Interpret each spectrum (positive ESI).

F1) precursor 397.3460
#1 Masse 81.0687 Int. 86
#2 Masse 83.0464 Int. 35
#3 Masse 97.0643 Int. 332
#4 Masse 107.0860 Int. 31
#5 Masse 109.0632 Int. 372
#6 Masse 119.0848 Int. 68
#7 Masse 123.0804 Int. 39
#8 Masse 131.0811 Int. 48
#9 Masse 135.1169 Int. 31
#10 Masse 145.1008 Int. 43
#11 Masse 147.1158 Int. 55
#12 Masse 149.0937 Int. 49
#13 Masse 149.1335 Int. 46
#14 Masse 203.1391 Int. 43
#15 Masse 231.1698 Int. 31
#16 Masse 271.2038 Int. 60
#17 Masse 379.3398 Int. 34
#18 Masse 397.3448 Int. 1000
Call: Composition C28H45O+; not identified further. Class: Steroids and steroid derivatives. Elutes at 503 s.
Peaks:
  271.2038 C19H27O+
  147.1158 C11H15+
  145.1008 C11H13+
  123.0804 C8H11O+
  119.0848 C9H11+
  109.0632 C7H9O+
  97.0643 C6H9O+
  81.0687 C6H9+
Candidates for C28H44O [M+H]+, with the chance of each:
  C=C(C)C(C)CCC(C)C1CCC2C3CCC4=CC(=O)CCC4(C)C3CCC12C: 0.10
  C=CC(C)CCCC(C)C1CCC2C3CCC4=CC(=O)CCC4(C)C3CCC12C: 0.08
  CC(C)=C(C)CCC(C)C1CCC2C3CCC4=CC(=O)CCC4(C)C3CCC12C: 0.06
  CC(C)C(C)C=CC(C)C1CCC2C3CCC4=CC(=O)CCC4(C)C3CCC12C: 0.05
  CCC(C=CCC1CCC2C3CCC4=CC(=O)CCC4(C)C3CCC12C)C(C)C: 0.05
  other: 0.66

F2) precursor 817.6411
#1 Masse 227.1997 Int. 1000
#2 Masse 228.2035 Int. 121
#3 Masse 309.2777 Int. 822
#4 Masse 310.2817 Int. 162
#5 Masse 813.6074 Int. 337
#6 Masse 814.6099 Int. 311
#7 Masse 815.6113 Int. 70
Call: Unknown. Elutes at 510 s.

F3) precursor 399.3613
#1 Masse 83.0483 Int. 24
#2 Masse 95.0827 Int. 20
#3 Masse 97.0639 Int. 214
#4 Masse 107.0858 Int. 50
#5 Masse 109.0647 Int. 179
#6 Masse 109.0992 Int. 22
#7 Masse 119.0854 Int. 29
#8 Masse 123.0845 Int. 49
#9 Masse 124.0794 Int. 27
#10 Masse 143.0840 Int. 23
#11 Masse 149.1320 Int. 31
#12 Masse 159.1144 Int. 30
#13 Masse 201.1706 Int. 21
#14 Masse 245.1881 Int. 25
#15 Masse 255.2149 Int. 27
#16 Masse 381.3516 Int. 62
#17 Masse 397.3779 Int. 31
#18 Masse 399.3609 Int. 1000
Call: Composition C28H47O+; not identified further. Class: Steroids and steroid derivatives. Elutes at 540 s.
Peaks:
  399.3609 C28H47O+ precursor
  245.1881 C17H25O+
  149.1320 C11H17+
  143.0840 C11H11+
  119.0854 C9H11+
  109.0647 C7H9O+
  97.0639 C6H9O+
  83.0483 C5H7O+
Candidates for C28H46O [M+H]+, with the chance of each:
  CCC(C)CCCC(C)C1CCC2C3CCC4=CC(=O)CCC4(C)C3CCC12C: 0.21
  campest-4-en-3-one, CC(C)C(C)CCC(C)C1CCC2C3CCC4=CC(=O)CCC4(C)C3CCC12C: 0.10
  CCC(CCCC1CCC2C3CCC4=CC(=O)CCC4(C)C3CCC12C)C(C)C: 0.05
  CCC(CCCC(C)C)C1CCC2C3CCC4=CC(=O)CCC4(C)C3CCC12C: 0.05
  CC(C)CCCC(C)C1CCC2C3C(C)CC4=CC(=O)CCC4(C)C3CCC12C: 0.04
  other: 0.55

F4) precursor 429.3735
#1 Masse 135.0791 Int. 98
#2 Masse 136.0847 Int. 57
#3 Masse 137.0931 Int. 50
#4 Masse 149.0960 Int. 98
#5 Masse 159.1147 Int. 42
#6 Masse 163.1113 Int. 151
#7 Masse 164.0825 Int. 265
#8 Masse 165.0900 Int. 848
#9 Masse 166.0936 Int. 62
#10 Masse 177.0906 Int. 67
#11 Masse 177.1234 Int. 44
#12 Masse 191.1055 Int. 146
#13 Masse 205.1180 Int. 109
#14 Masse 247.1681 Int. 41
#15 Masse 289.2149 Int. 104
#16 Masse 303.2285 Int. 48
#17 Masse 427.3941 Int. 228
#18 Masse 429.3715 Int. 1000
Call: Composition C29H49O2+; not identified further. Elutes at 547 s.
Peaks:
  429.3715 C29H49O2+ precursor
  303.2285 C20H31O2+
  289.2149 C19H29O2+
  247.1681 C16H23O2+
  191.1055 C12H15O2+
  177.0906 C11H13O2+
  165.0900 C10H13O2+
  164.0825 C10H12O2+•
  163.1113 C11H15O+
  159.1147 C12H15+
  149.0960 C10H13O+
  135.0791 C9H11O+

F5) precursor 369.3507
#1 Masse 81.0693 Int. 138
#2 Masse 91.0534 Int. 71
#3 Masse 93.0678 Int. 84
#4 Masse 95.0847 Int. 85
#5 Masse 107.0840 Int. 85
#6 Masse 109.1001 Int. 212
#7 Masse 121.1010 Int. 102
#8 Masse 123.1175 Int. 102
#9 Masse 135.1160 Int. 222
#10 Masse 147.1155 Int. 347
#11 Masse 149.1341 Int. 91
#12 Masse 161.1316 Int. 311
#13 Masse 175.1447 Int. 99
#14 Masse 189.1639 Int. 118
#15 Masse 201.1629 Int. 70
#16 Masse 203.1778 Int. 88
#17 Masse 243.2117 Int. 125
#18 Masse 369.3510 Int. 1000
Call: Composition C27H45+; not identified further. Elutes at 549 s.
Peaks:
  369.3510 C27H45+ precursor
  203.1778 C15H23+
  201.1629 C15H21+
  161.1316 C12H17+
  147.1155 C11H15+
  135.1160 C10H15+
  121.1010 C9H13+
  109.1001 C8H13+
  107.0840 C8H11+
  95.0847 C7H11+
  91.0534 C7H7+
  81.0693 C6H9+

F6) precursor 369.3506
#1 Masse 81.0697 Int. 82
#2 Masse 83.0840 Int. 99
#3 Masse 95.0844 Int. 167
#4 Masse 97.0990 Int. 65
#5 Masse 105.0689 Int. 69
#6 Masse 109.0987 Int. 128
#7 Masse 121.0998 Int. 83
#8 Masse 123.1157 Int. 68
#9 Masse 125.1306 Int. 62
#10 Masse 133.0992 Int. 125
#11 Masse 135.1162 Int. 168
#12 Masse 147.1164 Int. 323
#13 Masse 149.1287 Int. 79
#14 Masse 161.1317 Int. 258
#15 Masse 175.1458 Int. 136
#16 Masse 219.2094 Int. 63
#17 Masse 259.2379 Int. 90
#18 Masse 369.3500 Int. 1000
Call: Composition C27H45+; not identified further. Elutes at 550 s.
Peaks:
  369.3500 C27H45+ precursor
  219.2094 C16H27+
  175.1458 C13H19+
  161.1317 C12H17+
  147.1164 C11H15+
  135.1162 C10H15+
  133.0992 C10H13+
  125.1306 C9H17+
  123.1157 C9H15+
  121.0998 C9H13+
  105.0689 C8H9+
  95.0844 C7H11+
  83.0840 C6H11+
  81.0697 C6H9+

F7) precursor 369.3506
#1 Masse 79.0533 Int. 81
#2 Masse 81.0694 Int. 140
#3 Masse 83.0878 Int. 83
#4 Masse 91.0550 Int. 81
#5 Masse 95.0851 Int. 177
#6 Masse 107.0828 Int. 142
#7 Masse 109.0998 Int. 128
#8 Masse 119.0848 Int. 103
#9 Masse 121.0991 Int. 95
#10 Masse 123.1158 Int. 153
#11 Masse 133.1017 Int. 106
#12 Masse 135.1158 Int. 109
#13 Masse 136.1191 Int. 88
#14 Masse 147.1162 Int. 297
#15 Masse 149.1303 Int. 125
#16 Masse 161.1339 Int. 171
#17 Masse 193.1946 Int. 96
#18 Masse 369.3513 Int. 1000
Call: Composition C27H45+; not identified further. Elutes at 551 s.
Peaks:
  369.3513 C27H45+ precursor
  193.1946 C14H25+
  149.1303 C11H17+
  147.1162 C11H15+
  135.1158 C10H15+
  123.1158 C9H15+
  119.0848 C9H11+
  109.0998 C8H13+
  95.0851 C7H11+
  81.0694 C6H9+
  79.0533 C6H7+

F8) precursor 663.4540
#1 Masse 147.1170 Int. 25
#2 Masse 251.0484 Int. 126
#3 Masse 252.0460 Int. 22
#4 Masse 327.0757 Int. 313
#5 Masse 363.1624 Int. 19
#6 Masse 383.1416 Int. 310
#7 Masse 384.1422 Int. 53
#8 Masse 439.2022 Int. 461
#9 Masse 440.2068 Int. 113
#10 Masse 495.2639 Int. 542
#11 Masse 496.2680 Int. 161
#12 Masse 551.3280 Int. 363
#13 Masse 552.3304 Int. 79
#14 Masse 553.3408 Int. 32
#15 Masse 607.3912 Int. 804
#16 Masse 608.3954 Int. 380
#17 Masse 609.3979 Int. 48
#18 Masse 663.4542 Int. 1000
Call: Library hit: Tris(2,4-di-tert-butylphenyl)phosphate; C42H63O4P; [M+H]+; CC(C)(C)c1ccc(OP(=O)(Oc2ccc(C(C)(C)C)cc2C(C)(C)C)Oc2ccc(C(C)(C)C)cc2C(C)(C)C)c(C(C)(C)C)c1. Elutes at 554 s.
Peaks:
  663.4542 C42H64O4P+ precursor
  553.3408 C34H50O4P+
  495.2639 C30H40O4P+
  439.2022 C26H32O4P+
  327.0757 C18H16O4P+

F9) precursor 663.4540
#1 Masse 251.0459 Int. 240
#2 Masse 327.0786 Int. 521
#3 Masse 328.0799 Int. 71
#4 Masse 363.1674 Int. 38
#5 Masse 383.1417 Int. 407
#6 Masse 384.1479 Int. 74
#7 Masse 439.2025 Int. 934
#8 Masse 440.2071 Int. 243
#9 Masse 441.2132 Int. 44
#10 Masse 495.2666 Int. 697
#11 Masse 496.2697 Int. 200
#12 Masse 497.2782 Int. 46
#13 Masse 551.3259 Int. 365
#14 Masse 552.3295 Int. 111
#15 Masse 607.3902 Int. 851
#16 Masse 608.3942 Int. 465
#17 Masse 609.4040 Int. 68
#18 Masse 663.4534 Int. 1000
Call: Putatively Tris(2,4-di-tert-butylphenyl)phosphate (C42H63O4P, [M+H]+): CC(C)(C)c1ccc(OP(=O)(Oc2ccc(C(C)(C)C)cc2C(C)(C)C)Oc2ccc(C(C)(C)C)cc2C(C)(C)C)c(C(C)(C)C)c1. Elutes at 557 s.
Peaks:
  663.4534 C42H64O4P+ precursor
  609.4040 C38H58O4P+
  608.3942 C38H57O4P+•
  607.3902 C38H56O4P+
  551.3259 C34H48O4P+
  497.2782 C30H42O4P+
  439.2025 C26H32O4P+

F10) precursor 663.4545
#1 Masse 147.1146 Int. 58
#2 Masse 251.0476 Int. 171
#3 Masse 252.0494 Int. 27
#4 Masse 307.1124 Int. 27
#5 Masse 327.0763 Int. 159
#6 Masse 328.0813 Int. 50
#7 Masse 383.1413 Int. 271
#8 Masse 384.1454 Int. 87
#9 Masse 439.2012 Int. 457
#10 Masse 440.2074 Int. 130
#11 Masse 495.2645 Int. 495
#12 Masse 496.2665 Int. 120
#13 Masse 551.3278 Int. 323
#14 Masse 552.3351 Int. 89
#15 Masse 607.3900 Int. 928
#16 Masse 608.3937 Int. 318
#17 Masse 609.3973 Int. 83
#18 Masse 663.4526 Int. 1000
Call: Neutral formula C42H63O4P ([M+H]+); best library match Tris(2,4-di-tert-butylphenyl)phosphate, SMILES CC(C)(C)c1ccc(OP(=O)(Oc2ccc(C(C)(C)C)cc2C(C)(C)C)Oc2ccc(C(C)(C)C)cc2C(C)(C)C)c(C(C)(C)C)c1. Elutes at 558 s.
Peaks:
  663.4526 C42H64O4P+ precursor
  607.3900 C38H56O4P+
  551.3278 C34H48O4P+
  495.2645 C30H40O4P+
  439.2012 C26H32O4P+

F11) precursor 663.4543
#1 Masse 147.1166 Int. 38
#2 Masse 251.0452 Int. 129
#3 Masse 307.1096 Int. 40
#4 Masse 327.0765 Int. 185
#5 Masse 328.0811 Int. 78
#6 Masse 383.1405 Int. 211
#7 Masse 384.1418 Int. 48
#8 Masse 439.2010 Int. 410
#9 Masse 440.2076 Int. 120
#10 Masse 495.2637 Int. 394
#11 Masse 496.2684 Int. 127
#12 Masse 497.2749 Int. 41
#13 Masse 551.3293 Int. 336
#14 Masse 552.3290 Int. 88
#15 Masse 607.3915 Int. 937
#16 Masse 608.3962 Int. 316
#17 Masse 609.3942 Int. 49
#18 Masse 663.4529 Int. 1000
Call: C42H63O4P, seen as [M+H]+. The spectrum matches Tris(2,4-di-tert-butylphenyl)phosphate, CC(C)(C)c1ccc(OP(=O)(Oc2ccc(C(C)(C)C)cc2C(C)(C)C)Oc2ccc(C(C)(C)C)cc2C(C)(C)C)c(C(C)(C)C)c1 (MSI level 2). Elutes at 558 s.
Peaks:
  663.4529 C42H64O4P+ precursor
  497.2749 C30H42O4P+
  495.2637 C30H40O4P+
  440.2076 C26H33O4P+•
  439.2010 C26H32O4P+

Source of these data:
Source: Homo sapiens
Mass spectrometer: maXis
Material: feces (swab extract)
Extract: 90% ethanol
Study: AMG 500 09202016
